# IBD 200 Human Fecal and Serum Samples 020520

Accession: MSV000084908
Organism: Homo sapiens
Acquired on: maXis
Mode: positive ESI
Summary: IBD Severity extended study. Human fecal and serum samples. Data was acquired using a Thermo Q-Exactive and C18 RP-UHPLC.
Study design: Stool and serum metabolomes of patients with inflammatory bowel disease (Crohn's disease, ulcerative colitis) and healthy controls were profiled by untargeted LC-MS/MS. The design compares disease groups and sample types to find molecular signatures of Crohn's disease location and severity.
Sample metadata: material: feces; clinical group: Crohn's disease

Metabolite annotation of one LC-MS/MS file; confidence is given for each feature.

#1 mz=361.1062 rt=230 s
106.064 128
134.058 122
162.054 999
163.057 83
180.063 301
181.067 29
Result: C17H17N2O7+; most likely C17H16N2O7 as [M+H]+. No structure assigned. (p = 0.91).
Annotated peaks: 180.063 C9H10NO3+ | 162.054 C9H8NO2+ | 134.058 C8H8NO+ | 106.064 C7H8N+

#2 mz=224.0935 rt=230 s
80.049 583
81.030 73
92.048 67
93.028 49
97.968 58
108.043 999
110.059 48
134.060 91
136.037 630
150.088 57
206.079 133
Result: C11H14NO4+; most likely C11H13NO4 as [M+H]+. No structure assigned. (p = 0.96).
Annotated peaks: 206.079 C11H12NO3+ (H2O lost) | 136.037 C7H6NO2+ (C4H8O2 lost) | 110.059 C6H8NO+ | 108.043 C6H6NO+ | 92.048 C6H6N+ | 80.049 C5H6N+
Ranked candidates for C11H13NO4 [M+H]+: 0.48 5-(butanoylamino)-2-hydroxybenzoic acid, CCCC(=O)Nc1ccc(O)c(C(=O)O)c1 | 0.06 2-hydroxy-5-(2-methylpropanoylamino)benzoic acid, CC(C)C(=O)Nc1ccc(O)c(C(=O)O)c1 | 0.46 something else

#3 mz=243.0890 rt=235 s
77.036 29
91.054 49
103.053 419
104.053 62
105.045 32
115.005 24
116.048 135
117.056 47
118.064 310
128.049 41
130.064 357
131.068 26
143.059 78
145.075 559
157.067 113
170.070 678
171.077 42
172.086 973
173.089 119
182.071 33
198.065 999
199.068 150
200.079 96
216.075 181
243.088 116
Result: C12H10N4O2, seen as [M+H]+. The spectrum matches lumichrome, Cc1cc2nc3nc(O)nc(O)c3nc2cc1C (MSI level 2).
Annotated peaks: 216.075 C11H10N3O2+ (HCN lost) | 200.079 C11H10N3O+ (HNCO lost) | 198.065 C11H8N3O+ (CH3NO lost) | 172.086 C10H10N3+ (C2HNO2 lost) | 170.070 C10H8N3+ (C2H3NO2 lost) | 145.075 C9H9N2+ (C3H2N2O2 lost) | 143.059 C9H7N2+ | 130.064 C9H8N+ | 128.049 C9H6N+ | 118.064 C8H8N+ | 116.048 C8H6N+ | 103.053 C8H7+ | 91.054 C7H7+

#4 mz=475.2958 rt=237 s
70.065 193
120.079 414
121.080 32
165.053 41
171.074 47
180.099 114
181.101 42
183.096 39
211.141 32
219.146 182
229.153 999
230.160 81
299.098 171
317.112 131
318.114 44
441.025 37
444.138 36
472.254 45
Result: C25H39N4O5+; most likely C25H38N4O5 as [M+H]+. No structure assigned. (p = 0.95).
Annotated peaks: 317.112 C16H17N2O5+ | 229.153 C11H21N2O3+ | 219.146 C13H19N2O+ | 180.099 C10H14NO2+ | 171.074 C7H11N2O3+ | 165.053 C9H9O3+ | 120.079 C8H10N+ | 70.065 C4H8N+
Ranked candidates for C25H38N4O5 [M+H]+: 0.12 CCC(C)C(NC(=O)C1CCCN1C(=O)C(Cc1ccccc1)NC(=O)C(N)C(C)C)C(=O)O (in silico) | 0.05 CC(C)CC(NC(=O)C1CCCN1C(=O)C(Cc1ccccc1)NC(=O)C(N)C(C)C)C(=O)O (in silico) | 0.83 something else

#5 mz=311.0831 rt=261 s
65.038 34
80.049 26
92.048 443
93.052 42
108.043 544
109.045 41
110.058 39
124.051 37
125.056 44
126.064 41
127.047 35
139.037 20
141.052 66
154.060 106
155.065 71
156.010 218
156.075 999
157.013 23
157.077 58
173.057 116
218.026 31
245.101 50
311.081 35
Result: Neutral formula C12H14N4O4S ([M+H]+); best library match Sulfadimethoxine, SMILES c1c(NS(=O)(=O)c2ccc(N)cc2)nc(OC)nc1OC.
Annotated peaks: 245.101 C12H13N4O2+ (H2O2S lost) | 218.026 C11H8NO2S+ (CH7N3O2 lost) | 156.075 C6H10N3O2+ | 156.010 C6H6NO2S+ | 154.060 C6H8N3O2+ | 126.064 C5H8N3O+ | 110.058 C6H8NO+ | 108.043 C6H6NO+ | 92.048 C6H6N+ | 65.038 C5H5+

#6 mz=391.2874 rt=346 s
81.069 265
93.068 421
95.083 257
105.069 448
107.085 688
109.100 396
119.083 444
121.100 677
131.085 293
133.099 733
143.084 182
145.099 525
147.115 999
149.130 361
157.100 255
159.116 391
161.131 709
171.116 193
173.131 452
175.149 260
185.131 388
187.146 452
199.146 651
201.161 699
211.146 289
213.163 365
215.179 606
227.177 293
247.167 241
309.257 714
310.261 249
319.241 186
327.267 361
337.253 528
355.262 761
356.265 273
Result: 12-Ketolithocholic acid, C24H38O4, [M+H]+, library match (level 2). SMILES CC(CCC(=O)O)C1CCC2C3CCC4CC(O)CCC4(C)C3CC(=O)C12C.
Annotated peaks: 247.167 C16H23O2+ | 227.177 C17H23+ | 211.146 C16H19+ | 201.161 C15H21+ | 199.146 C15H19+ | 187.146 C14H19+ | 185.131 C14H17+ | 173.131 C13H17+ | 161.131 C12H17+ | 159.116 C12H15+ | 157.100 C12H13+ | 149.130 C11H17+ | 147.115 C11H15+ | 145.099 C11H13+ | 133.099 C10H13+ | 131.085 C10H11+ | 121.100 C9H13+ | 109.100 C8H13+ | 107.085 C8H11+ | 105.069 C8H9+

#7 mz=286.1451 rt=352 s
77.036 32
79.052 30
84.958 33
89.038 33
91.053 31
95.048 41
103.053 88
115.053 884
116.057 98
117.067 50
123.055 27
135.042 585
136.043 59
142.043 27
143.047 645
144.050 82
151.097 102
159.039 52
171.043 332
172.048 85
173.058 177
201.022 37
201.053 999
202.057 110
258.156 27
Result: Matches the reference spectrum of Piperine. Formula C17H19NO3, ion [M+H]+, structure O=C(C=CC=Cc1ccc2c(c1)OCO2)N1CCCCC1.
Annotated peaks: 201.053 C12H9O3+ (C5H11N lost) | 173.058 C11H9O2+ | 171.043 C11H7O2+ | 151.097 C9H13NO+• | 143.047 C10H7O+ | 135.042 C8H7O2+ | 115.053 C9H7+ | 103.053 C8H7+ | 89.038 C7H5+ | 79.052 C6H7+

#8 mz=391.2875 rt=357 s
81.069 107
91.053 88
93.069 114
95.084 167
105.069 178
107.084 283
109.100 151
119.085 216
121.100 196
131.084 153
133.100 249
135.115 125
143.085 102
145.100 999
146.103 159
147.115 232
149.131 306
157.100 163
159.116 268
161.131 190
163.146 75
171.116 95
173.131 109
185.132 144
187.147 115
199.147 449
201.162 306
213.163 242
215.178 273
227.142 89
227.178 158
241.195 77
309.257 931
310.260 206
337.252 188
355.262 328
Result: C24H38O4, seen as [M+H]+. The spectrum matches 12-Ketolithocholic acid, CC(CCC(=O)O)C1CCC2C3CCC4CC(O)CCC4(C)C3CC(=O)C12C (MSI level 2).
Annotated peaks: 355.262 C24H35O2+ (2 H2O lost) | 227.178 C17H23+ | 215.178 C16H23+ | 213.163 C16H21+ | 201.162 C15H21+ | 199.147 C15H19+ | 187.147 C14H19+ | 185.132 C14H17+ | 173.131 C13H17+ | 171.116 C13H15+ | 163.146 C12H19+ | 161.131 C12H17+ | 159.116 C12H15+ | 157.100 C12H13+ | 149.131 C11H17+ | 147.115 C11H15+ | 145.100 C11H13+ | 135.115 C10H15+ | 133.100 C10H13+ | 131.084 C10H11+ | 121.100 C9H13+ | 119.085 C9H11+ | 109.100 C8H13+ | 107.084 C8H11+ | 105.069 C8H9+ | 95.084 C7H11+ | 93.069 C7H9+ | 81.069 C6H9+

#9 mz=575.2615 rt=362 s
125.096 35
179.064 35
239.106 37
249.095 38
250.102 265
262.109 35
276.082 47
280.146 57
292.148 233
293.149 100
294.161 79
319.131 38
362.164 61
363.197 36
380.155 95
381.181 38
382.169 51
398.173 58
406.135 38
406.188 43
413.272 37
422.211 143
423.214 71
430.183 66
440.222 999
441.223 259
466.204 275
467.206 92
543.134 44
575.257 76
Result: para-Hydroxyatorvastatin, CC(C)c1c(C(=O)Nc2ccc(O)cc2)c(-c2ccccc2)c(-c2ccc(F)cc2)n1CCC(O)CC(O)CC(=O)O or a close isomer (C33H35FN2O6, [M+H]+). (p = 0.91).
Annotated peaks: 466.204 C26H30N2O6+• | 294.161 C20H21FN+ | 292.148 C20H19FN+ | 280.146 C19H19FN+
Ranked candidates for C33H35FN2O6 [M+H]+: 0.30 ortho-Hydroxyatorvastatin, CC(C)c1c(C(=O)Nc2ccccc2O)c(-c2ccccc2)c(-c2ccc(F)cc2)n1CCC(O)CC(O)CC(=O)O | 0.30 para-Hydroxyatorvastatin, CC(C)c1c(C(=O)Nc2ccc(O)cc2)c(-c2ccccc2)c(-c2ccc(F)cc2)n1CCC(O)CC(O)CC(=O)O | 0.06 CC(C)c1c(C(=O)Nc2cccc(O)c2)c(-c2ccccc2)c(-c2ccc(F)cc2)n1CCC(O)CC(O)CC(=O)O | 0.34 something else

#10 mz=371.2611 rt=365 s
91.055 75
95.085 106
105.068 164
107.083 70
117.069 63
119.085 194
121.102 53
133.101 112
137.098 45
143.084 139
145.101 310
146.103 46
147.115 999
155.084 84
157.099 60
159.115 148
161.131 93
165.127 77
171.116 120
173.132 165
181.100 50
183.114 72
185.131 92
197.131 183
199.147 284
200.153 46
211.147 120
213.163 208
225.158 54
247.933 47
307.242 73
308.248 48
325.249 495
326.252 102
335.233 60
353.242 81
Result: The ion is C24H35O3+. Likely class: Steroids and steroid derivatives. (p = 1.00).
Annotated peaks: 353.242 C24H33O2+ (H2O lost) | 335.233 C24H31O+ (2 H2O lost) | 325.249 C23H33O+ (CH2O2 lost) | 211.147 C16H19+ | 199.147 C15H19+ | 197.131 C15H17+ | 185.131 C14H17+ | 183.114 C14H15+ | 181.100 C14H13+ | 161.131 C12H17+ | 159.115 C12H15+ | 157.099 C12H13+ | 155.084 C12H11+ | 147.115 C11H15+ | 145.101 C11H13+ | 143.084 C11H11+ | 119.085 C9H11+ | 117.069 C9H9+ | 105.068 C8H9+ | 95.085 C7H11+

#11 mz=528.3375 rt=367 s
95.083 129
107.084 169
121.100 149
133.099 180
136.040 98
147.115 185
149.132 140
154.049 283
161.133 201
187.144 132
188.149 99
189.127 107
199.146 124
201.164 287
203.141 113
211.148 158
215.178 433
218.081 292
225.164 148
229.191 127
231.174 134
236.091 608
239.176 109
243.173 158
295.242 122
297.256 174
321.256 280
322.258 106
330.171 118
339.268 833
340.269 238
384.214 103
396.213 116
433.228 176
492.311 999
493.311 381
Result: [M+H]+ of C28H49NO6S; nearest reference CC12CCC3C(C(O)CC4CC(O)CCC43C)C1CCC2C(C)CCC(=O)NCC(C)(C)S(=O)(=O)O, or a close isomer.
Annotated peaks: 492.311 C28H46NO4S+ (2 H2O lost) | 339.268 C21H39OS+ | 330.171 C16H28NO4S+ | 321.256 C21H37S+ | 239.176 C18H23+ | 236.091 C9H18NO4S+ | 231.174 C13H27OS+ | 229.191 C17H25+ | 225.164 C14H25S+ | 215.178 C16H23+ | 201.164 C12H25S+ | 199.146 C15H19+ | 154.049 C7H8NO3+ | 147.115 C11H15+ | 133.099 C10H13+ | 121.100 C9H13+

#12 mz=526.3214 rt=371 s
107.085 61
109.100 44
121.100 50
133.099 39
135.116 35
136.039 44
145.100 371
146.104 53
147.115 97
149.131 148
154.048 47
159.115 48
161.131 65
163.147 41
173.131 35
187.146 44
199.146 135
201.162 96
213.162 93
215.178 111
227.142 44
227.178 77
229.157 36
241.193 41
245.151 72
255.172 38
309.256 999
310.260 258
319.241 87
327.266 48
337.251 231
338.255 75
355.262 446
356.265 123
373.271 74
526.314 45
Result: Level 4: C28H48NO6S+.
Annotated peaks: 526.314 C28H48NO6S+ precursor | 337.251 C21H37OS+ | 327.266 C23H35O+ | 319.241 C21H35S+ | 245.151 C16H21O2+ | 241.193 C18H25+ | 227.178 C17H23+ | 227.142 C16H19O+ | 215.178 C16H23+ | 213.162 C16H21+ | 201.162 C15H21+ | 199.146 C15H19+ | 187.146 C14H19+ | 163.147 C12H19+ | 161.131 C12H17+ | 159.115 C12H15+ | 154.048 C7H8NO3+ | 149.131 C11H17+ | 147.115 C11H15+ | 145.100 C11H13+ | 136.039 C7H6NO2+ | 121.100 C9H13+ | 109.100 C8H13+ | 107.085 C8H11+

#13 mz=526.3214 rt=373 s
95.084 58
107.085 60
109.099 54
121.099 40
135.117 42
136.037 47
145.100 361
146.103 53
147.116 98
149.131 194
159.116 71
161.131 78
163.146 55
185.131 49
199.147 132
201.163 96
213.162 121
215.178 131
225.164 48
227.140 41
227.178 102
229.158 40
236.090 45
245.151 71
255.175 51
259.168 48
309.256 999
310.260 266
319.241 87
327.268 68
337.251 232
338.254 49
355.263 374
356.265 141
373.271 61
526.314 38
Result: The ion is best explained as C28H48NO6S+.
Annotated peaks: 526.314 C28H48NO6S+ precursor | 355.263 C21H39O2S+ | 337.251 C21H37OS+ | 327.268 C20H39OS+ | 319.241 C21H35S+ | 259.168 C14H27O2S+ | 255.175 C15H27OS+ | 245.151 C16H21O2+ | 236.090 C12H14NO4+ | 227.178 C17H23+ | 227.140 C16H19O+ | 225.164 C14H25S+ | 215.178 C16H23+ | 213.162 C16H21+ | 201.163 C15H21+ | 199.147 C15H19+ | 185.131 C14H17+ | 163.146 C12H19+ | 161.131 C12H17+ | 159.116 C12H15+ | 149.131 C11H17+ | 147.116 C11H15+ | 145.100 C11H13+ | 136.037 C7H6NO2+ | 121.099 C9H13+ | 109.099 C8H13+ | 107.085 C8H11+ | 95.084 C7H11+

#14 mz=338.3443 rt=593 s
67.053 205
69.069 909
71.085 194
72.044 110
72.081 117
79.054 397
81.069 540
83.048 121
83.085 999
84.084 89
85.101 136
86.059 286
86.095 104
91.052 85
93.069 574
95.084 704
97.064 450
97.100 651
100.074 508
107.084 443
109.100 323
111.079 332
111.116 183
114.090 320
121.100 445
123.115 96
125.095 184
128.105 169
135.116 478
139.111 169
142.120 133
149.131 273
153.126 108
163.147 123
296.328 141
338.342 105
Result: The ion is C22H44NO+. (p = 1.00).
Annotated peaks: 296.328 C20H42N+ (C2H2O lost) | 163.147 C12H19+ | 153.126 C10H17O+ | 149.131 C11H17+ | 142.120 C8H16NO+ | 139.111 C9H15O+ | 135.116 C10H15+ | 128.105 C7H14NO+ | 125.095 C8H13O+ | 123.115 C9H15+ | 121.100 C9H13+ | 114.090 C6H12NO+ | 111.116 C8H15+ | 111.079 C7H11O+ | 109.100 C8H13+ | 107.084 C8H11+ | 100.074 C5H10NO+ | 97.100 C7H13+ | 97.064 C6H9O+ | 95.084 C7H11+ | 93.069 C7H9+ | 86.095 C5H12N+ | 86.059 C4H8NO+ | 85.101 C6H13+ | 83.085 C6H11+ | 83.048 C5H7O+ | 81.069 C6H9+ | 79.054 C6H7+ | 72.044 C3H6NO+ | 71.085 C5H11+ | 69.069 C5H9+ | 67.053 C5H7+
